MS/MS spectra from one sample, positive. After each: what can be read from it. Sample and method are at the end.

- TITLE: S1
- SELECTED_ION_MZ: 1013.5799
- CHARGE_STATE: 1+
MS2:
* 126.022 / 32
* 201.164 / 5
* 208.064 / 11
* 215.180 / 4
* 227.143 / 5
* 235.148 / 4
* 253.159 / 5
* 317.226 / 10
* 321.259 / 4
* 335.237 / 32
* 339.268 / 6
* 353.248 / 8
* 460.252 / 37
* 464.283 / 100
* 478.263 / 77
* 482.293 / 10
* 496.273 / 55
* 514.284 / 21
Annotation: No annotation. Retention 156 s. Energy setting: 30.

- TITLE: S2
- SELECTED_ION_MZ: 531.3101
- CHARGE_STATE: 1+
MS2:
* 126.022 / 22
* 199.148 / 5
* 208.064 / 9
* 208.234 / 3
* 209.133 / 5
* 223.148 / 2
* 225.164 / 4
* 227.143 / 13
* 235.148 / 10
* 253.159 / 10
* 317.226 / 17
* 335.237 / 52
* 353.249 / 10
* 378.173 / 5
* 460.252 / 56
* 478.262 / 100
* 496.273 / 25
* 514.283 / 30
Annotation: C26H47N2O7S+; most likely C26H43NO7S as [M+NH4]+. No structure assigned. Class: Steroids and steroid derivatives. (p = 0.98). Retention 164 s. Energy setting: 30.
Structure candidates for C26H43NO7S [M+NH4]+, most likely first: 7-oxo-taurodeoxycholate, CC(CCC(=O)NCCS(=O)(=O)O)C1CCC2C3C(=O)CC4CC(O)CCC4(C)C3CC(O)C12C 0.44 | not listed 0.56
Fragment ions: 514.283 = C26H44NO7S+ (NH3 lost) | 496.273 = C26H42NO6S+ (H2O + NH3 lost) | 478.262 = C26H40NO5S+ (2 H2O + NH3 lost) | 460.252 = C26H38NO4S+ (H9NO3 lost) | 353.249 = C24H33O2+ | 227.143 = C16H19O+ | 209.133 = C16H17+ | 208.064 = C7H14NO4S+ | 199.148 = C15H19+ | 126.022 = C2H8NO3S+

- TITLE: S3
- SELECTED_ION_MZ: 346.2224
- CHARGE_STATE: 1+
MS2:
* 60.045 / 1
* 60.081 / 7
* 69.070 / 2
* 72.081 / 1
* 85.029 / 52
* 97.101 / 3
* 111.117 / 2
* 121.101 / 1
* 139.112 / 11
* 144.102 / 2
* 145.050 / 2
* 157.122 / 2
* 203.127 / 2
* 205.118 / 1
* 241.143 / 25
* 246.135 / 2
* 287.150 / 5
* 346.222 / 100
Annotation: [M+H]+ of CAR 10:1;O2, C17H31NO6 (rule-based lipid annotation). Retention 159 s. Energy setting: 30.
Fragment ions: 346.222 = precursor | 287.150 = C14H23O6+ (C3H9N lost) | 241.143 = C13H21O4+ | 139.112 = C9H15O+ | 97.101 = C7H13+ | 85.029 = C4H5O2+ | 69.070 = C5H9+ | 60.081 = C3H10N+

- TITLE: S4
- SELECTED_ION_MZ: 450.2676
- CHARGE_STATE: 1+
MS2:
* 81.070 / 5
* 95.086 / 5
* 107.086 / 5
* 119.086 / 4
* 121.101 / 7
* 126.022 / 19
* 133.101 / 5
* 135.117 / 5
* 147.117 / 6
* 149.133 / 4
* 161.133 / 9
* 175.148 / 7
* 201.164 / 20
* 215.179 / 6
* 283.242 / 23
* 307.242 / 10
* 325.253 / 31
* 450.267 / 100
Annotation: The ion is C25H40NO4S+. Class: Steroids and steroid derivatives. (p = 0.99). Retention 154 s. Energy setting: 30.
Fragment ions: 450.267 = precursor | 325.253 = C23H33O+ | 307.242 = C23H31+ | 283.242 = C21H31+ | 215.179 = C16H23+ | 201.164 = C15H21+ | 175.148 = C13H19+ | 161.133 = C12H17+ | 149.133 = C11H17+ | 147.117 = C11H15+ | 135.117 = C10H15+ | 133.101 = C10H13+ | 126.022 = C2H8NO3S+ | 121.101 = C9H13+ | 119.086 = C9H11+ | 107.086 = C8H11+ | 95.086 = C7H11+ | 81.070 = C6H9+

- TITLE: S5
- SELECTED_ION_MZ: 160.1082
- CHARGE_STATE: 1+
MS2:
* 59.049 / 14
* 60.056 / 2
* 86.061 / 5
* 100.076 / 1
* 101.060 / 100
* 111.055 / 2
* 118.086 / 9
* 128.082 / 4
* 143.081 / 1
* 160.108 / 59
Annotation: C6H14N3O2+; most likely C6H13N3O2 as [M+H]+. No structure assigned. Class: Carboxylic acids and derivatives. (p = 0.97). Retention 153 s. Energy setting: 30.
Structure candidates for C6H13N3O2 [M+H]+, most likely first: Guanidinobutyric acid methyl ester, COC(=O)CCCNC(=N)N 0.37 | delta-guanidinovaleric acid, N=C(N)NCCCCC(=O)O 0.07 | not listed 0.56
Fragment ions: 160.108 = precursor | 128.082 = C5H10N3O+ (CH4O lost) | 118.086 = C5H12NO2+ (CH2N2 lost) | 101.060 = C5H9O2+ (CH5N3 lost) | 86.061 = C4H8NO+ (C2H6N2O lost) | 59.049 = C3H7O+

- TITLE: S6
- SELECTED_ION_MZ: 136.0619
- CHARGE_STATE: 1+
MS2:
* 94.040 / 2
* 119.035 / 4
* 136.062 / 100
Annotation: The ion is C5H6N5+. (p = 1.00). Retention 164 s. Energy setting: 30.
Fragment ions: 136.062 = precursor | 119.035 = C5H3N4+ (NH3 lost) | 94.040 = C4H4N3+ (CH2N2 lost)

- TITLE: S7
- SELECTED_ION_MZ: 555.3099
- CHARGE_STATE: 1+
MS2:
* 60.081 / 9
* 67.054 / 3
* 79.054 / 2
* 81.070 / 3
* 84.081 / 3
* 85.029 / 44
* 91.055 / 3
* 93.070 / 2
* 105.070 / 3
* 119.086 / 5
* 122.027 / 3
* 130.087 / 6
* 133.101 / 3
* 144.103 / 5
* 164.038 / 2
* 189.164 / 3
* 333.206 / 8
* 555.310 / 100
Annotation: The ion is C28H47N2O7S+. Another ion of the same compound would help confirm this. (p = 0.94). Retention 158 s. Energy setting: 30.
Fragment ions: 555.310 = precursor | 333.206 = C20H29O4+ | 189.164 = C14H21+ | 164.038 = C5H10NO3S+ | 144.103 = C7H14NO2+ | 133.101 = C10H13+ | 130.087 = C6H12NO2+ | 122.027 = C3H8NO2S+ | 119.086 = C9H11+ | 105.070 = C8H9+ | 93.070 = C7H9+ | 91.055 = C7H7+ | 85.029 = C4H5O2+ | 84.081 = C5H10N+ | 81.070 = C6H9+ | 79.054 = C6H7+ | 67.054 = C5H7+ | 60.081 = C3H10N+

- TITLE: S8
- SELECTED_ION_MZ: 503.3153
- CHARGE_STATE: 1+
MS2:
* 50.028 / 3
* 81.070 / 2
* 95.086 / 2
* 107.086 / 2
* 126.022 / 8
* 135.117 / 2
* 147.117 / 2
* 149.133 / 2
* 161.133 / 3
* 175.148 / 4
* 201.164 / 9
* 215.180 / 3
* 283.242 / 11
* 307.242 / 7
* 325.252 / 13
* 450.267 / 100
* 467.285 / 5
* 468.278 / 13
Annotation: [M+NH4]+ of C25H43NO6S: CC(CC(=O)NCCS(=O)(=O)O)C1CCC2C3C(O)CC4CC(O)CCC4(C)C3CCC12C, or an isomer much like it. Class: Steroids and steroid derivatives. (p = 0.91). Retention 153 s. Energy setting: 30.
Structure candidates for C25H43NO6S [M+NH4]+, most likely first: CC(CC(=O)NCCS(=O)(=O)O)C1CCC2C3C(O)CC4CC(O)CCC4(C)C3CCC12C 0.42 | CC(CC(=O)NCCS(=O)(=O)O)C1CCC2C1C(C)CC1C2C(O)CC2CC(O)CCC21C 0.12 | CC12CCC(O)CC1CCC1C2CC(O)C2(C)C(CCCC(=O)NCCS(=O)(=O)O)CCC12 0.06 | not listed 0.40
Fragment ions: 468.278 = C25H42NO5S+ (H2O + NH3 lost) | 450.267 = C25H40NO4S+ (2 H2O + NH3 lost) | 325.252 = C23H33O+ | 201.164 = C15H21+ | 175.148 = C13H19+ | 126.022 = C2H8NO3S+

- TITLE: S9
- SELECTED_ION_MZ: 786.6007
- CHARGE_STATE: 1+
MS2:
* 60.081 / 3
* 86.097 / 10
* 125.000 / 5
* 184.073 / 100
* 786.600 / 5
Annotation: The ion is C44H85NO8P+. Class: Glycerophospholipids. (p = 1.00). Retention 162 s. Energy setting: 30.
Fragment ions: 786.600 = precursor | 184.073 = C5H15NO4P+ | 125.000 = C2H6O4P+ | 86.097 = C5H12N+

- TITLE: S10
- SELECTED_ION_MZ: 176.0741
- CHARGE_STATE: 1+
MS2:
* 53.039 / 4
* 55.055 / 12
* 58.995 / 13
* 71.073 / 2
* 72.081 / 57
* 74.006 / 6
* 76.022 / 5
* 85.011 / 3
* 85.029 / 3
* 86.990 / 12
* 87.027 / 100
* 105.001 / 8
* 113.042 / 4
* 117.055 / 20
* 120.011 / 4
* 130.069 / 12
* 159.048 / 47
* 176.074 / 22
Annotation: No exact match. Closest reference: S-allyl-L-cysteine, C=CCSCC(N)C(=O)O ([M+H]+ 162.0583), shifted by +14.0157 (+CH2). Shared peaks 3, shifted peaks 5. Formula C7H13NO2S, [M+H]+. The scaffold is a hypothesis. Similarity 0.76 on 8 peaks. Retention 157 s. Energy setting: 30.
Fragment ions: 176.074 = precursor | 159.048 = C7H11O2S+ (NH3 lost) | 130.069 = C6H12NS+ (CH2O2 lost) | 120.011 = C3H6NO2S+ (C4H8 lost) | 113.042 = C6H9S+ (CH5NO2 lost) | 87.027 = C4H7S+ (C3H7NO2 lost) | 86.990 = C3H3OS+ (C4H11NO lost) | 74.006 = C2H4NS+ | 58.995 = C2H3S+ | 55.055 = C4H7+

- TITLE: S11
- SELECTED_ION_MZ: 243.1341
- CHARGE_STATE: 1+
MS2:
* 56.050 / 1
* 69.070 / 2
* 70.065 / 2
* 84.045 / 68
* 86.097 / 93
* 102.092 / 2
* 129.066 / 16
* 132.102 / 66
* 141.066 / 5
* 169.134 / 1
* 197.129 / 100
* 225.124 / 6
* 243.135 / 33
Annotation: C11H19N2O4+; most likely C11H18N2O4 as [M+H]+. No structure assigned. Class: Carboxylic acids and derivatives. (p = 0.84). Retention 152 s. Energy setting: 30.
Structure candidates for C11H18N2O4 [M+H]+, most likely first: 3-(5-butan-2-yl-3,6-dioxopiperazin-2-yl)propanoic acid, CCC(C)C1NC(=O)C(CCC(=O)O)NC1=O 0.06 | PyroglutamylIsoleucine, CCC(C)C(NC(=O)C1CCC(=O)N1)C(=O)O 0.06 | Pyroglutamylleucine, CC(C)CC(NC(=O)C1CCC(=O)N1)C(=O)O 0.05 | not listed 0.83
Fragment ions: 243.135 = precursor | 225.124 = C11H17N2O3+ (H2O lost) | 197.129 = C10H17N2O2+ (CH2O2 lost) | 141.066 = C6H9N2O2+ | 132.102 = C6H14NO2+ | 129.066 = C5H9N2O2+ | 86.097 = C5H12N+ | 84.045 = C4H6NO+

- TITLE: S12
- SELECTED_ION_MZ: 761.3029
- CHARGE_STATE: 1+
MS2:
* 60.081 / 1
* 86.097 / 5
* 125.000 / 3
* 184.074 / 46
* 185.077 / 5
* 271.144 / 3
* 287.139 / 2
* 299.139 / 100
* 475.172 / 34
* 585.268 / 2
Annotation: Unassigned. Retention 153 s. Energy setting: 30.

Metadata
Mass spectrometer: Thermo Q Exactive HF hybrid Orbitrap
Study design: Mice of the genetically resistant CBA/J strain were switched for two days to a free L-amino acid diet, a casein diet or vivarium chow, without infection. Small intestinal content metabolomics asks how dietary amino acids change the gut metabolome that supports Salmonella Typhimurium colonization.
Sample metadata: run type: pooled QC; material: Feces; chromatography: HILIC; XBridge BEH Amide (100 x 2.1mm,2.5um)
Project: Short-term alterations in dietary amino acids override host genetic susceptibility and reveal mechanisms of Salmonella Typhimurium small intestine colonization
